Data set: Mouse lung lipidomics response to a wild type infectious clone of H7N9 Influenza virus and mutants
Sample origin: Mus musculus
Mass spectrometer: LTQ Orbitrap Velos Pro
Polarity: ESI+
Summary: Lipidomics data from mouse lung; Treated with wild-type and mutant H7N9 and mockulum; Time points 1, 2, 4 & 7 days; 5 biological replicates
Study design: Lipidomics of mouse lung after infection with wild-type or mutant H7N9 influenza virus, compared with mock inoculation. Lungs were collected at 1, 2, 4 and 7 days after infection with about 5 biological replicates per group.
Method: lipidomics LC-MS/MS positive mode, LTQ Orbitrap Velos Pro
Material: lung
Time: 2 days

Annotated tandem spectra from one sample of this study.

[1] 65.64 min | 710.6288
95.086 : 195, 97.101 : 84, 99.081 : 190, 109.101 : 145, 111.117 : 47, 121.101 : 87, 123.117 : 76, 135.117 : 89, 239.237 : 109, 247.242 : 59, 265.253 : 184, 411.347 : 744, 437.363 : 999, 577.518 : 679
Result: Level 3: TG 40:1 | C43H80O6 | [M+NH4]+.

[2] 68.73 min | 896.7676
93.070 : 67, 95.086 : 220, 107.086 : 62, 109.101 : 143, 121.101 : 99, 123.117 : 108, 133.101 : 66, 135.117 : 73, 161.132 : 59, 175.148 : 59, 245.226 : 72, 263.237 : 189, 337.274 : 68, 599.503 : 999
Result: Lipid: TG 54:6 (C57H98O6, [M+NH4]+).

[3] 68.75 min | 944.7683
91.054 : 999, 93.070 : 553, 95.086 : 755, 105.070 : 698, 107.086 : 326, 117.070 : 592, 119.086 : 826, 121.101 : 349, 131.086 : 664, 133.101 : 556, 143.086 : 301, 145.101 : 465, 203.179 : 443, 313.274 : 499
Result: C61H102NO6+; most likely C61H98O6 as [M+NH4]+. No structure assigned. Class: Glycerolipids.

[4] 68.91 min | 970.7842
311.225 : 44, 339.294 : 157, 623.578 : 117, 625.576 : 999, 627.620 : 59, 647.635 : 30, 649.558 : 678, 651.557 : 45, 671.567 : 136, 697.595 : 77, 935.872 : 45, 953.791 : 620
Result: Ion formula probably C63H104NO6+.

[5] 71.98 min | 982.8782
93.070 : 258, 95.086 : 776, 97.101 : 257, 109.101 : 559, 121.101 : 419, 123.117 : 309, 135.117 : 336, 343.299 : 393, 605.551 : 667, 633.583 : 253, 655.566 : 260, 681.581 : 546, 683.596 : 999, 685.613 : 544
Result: Lipid: TG 60:5 (C63H112O6, [M+NH4]+).

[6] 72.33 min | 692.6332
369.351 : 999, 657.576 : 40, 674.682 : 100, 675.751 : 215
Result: Level 3: CE 20:3 | C47H78O2 | [M+NH4]+.

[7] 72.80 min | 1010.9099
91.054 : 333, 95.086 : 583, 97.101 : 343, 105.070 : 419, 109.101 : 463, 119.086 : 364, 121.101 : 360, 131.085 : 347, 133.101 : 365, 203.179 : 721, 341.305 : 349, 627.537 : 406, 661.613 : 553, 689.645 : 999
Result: [M+NH4]+ of TG 62:5, C65H116O6 (rule-based lipid annotation).

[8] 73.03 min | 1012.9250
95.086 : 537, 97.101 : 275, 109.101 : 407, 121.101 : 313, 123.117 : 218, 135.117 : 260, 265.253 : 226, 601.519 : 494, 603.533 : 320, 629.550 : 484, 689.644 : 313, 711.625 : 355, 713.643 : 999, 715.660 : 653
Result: Level 3: TG 62:4 | C65H118O6 | [M+NH4]+. Sum composition; the individual chains are not resolved.
